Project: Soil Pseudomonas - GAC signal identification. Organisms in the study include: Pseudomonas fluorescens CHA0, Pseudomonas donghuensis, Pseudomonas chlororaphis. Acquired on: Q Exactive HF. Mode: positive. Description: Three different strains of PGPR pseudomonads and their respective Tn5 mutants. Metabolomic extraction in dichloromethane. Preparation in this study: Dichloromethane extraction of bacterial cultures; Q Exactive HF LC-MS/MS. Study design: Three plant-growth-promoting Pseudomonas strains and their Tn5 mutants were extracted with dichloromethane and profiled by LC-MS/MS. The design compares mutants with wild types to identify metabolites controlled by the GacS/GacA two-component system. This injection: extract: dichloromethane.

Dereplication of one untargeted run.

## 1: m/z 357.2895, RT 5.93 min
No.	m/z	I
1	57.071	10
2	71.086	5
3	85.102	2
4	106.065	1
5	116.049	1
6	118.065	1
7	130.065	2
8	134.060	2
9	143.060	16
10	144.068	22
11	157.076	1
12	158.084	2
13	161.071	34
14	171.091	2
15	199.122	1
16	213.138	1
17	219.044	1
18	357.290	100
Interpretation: Ion formula probably C23H37N2O+.
Fragment ions: 57.071: C4H9+ | 71.086: C5H11+ | 85.102: C6H13+ | 130.065: C9H8N+ | 134.060: C8H8NO+ | 143.060: C9H7N2+ | 144.068: C9H8N2+• | 161.071: C9H9N2O+ | 171.091: C11H11N2+ | 357.290: C23H37N2O+ (precursor)

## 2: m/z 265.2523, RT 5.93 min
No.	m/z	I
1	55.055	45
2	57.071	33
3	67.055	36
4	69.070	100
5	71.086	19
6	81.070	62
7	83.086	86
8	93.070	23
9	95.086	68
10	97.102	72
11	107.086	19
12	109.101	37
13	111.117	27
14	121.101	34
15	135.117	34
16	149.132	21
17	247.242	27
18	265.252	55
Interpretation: Ion C18H33O+, likely [M+H-H2O]+ of C18H34O2; structure open. Likely class: Fatty Acyls.
Fragment ions: 55.055: C4H7+ | 57.071: C4H9+ | 67.055: C5H7+ | 69.070: C5H9+ | 71.086: C5H11+ | 81.070: C6H9+ | 83.086: C6H11+ | 93.070: C7H9+ | 95.086: C7H11+ | 97.102: C7H13+ | 107.086: C8H11+ | 109.101: C8H13+ | 111.117: C8H15+ | 121.101: C9H13+ | 135.117: C10H15+ | 149.132: C11H17+ | 247.242: C18H31+ | 265.252: C18H33O+ (precursor)

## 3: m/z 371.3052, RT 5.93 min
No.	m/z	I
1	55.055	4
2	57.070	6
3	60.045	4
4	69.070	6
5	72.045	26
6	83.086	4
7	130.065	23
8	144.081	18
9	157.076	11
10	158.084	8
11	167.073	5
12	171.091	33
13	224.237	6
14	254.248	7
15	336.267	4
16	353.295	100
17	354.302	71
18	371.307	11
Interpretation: Ion C24H39N2O+, likely [M+H]+ of C24H38N2O; structure open. Likely class: Indoles and derivatives.
Fragment ions: 57.070: C4H9+ | 69.070: C5H9+ | 72.045: C3H6NO+ | 130.065: C9H8N+ | 144.081: C10H10N+ | 157.076: C10H9N2+ | 171.091: C11H11N2+ | 224.237: C15H30N+ | 254.248: C16H32NO+ | 353.295: C24H37N2+ | 354.302: C24H38N2+• | 371.307: C24H39N2O+ (precursor)

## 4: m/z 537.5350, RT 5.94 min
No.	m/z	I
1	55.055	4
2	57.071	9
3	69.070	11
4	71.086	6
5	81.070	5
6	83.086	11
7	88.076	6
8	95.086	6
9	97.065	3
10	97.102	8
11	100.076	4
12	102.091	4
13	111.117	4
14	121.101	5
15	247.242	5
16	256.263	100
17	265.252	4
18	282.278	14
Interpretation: The ion is C34H69N2O2+. Likely class: Fatty Acyls.
Fragment ions: 57.071: C4H9+ | 69.070: C5H9+ | 71.086: C5H11+ | 81.070: C6H9+ | 83.086: C6H11+ | 88.076: C4H10NO+ | 95.086: C7H11+ | 97.102: C7H13+ | 111.117: C8H15+ | 121.101: C9H13+ | 247.242: C18H31+ | 256.263: C16H34NO+ | 265.252: C18H33O+ | 282.278: C18H36NO+

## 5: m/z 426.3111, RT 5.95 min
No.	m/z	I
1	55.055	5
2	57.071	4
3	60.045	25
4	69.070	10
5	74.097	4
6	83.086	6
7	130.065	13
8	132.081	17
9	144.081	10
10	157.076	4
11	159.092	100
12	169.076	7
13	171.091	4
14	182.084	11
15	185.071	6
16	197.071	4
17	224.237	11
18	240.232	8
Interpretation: Ion formula probably C26H40N3O2+. Another ion of the same compound would help confirm this.
Fragment ions: 55.055: C4H7+ | 57.071: C4H9+ | 60.045: C2H6NO+ | 69.070: C5H9+ | 74.097: C4H12N+ | 83.086: C6H11+ | 130.065: C9H8N+ | 132.081: C9H10N+ | 144.081: C10H10N+ | 159.092: C10H11N2+ | 169.076: C11H9N2+ | 182.084: C12H10N2+• | 185.071: C11H9N2O+ | 197.071: C12H9N2O+ | 224.237: C15H30N+ | 240.232: C15H30NO+

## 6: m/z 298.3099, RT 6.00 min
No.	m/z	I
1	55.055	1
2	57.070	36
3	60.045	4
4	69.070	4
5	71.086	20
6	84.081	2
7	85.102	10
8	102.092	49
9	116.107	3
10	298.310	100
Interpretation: Ion C19H40NO+, likely [M+H]+ of C19H39NO; structure open.
Fragment ions: 57.070: C4H9+ | 60.045: C2H6NO+ | 69.070: C5H9+ | 71.086: C5H11+ | 85.102: C6H13+ | 102.092: C5H12NO+ | 116.107: C6H14NO+ | 298.310: C19H40NO+ (precursor)

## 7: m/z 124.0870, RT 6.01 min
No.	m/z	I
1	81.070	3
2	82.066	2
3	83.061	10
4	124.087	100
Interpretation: The ion is C6H10N3+.
Fragment ions: 82.066: C5H8N+ | 83.061: C4H7N2+ | 124.087: C6H10N3+ (precursor)

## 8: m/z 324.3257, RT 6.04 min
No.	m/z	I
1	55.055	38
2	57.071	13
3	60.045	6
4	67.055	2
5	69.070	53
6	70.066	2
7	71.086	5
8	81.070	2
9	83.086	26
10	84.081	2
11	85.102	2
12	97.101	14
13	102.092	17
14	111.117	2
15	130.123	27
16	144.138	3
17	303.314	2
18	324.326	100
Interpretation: The ion is C21H42NO+.
Fragment ions: 55.055: C4H7+ | 57.071: C4H9+ | 60.045: C2H6NO+ | 69.070: C5H9+ | 71.086: C5H11+ | 83.086: C6H11+ | 84.081: C5H10N+ | 85.102: C6H13+ | 97.101: C7H13+ | 102.092: C5H12NO+ | 111.117: C8H15+ | 130.123: C7H16NO+ | 144.138: C8H18NO+ | 324.326: C21H42NO+ (precursor)
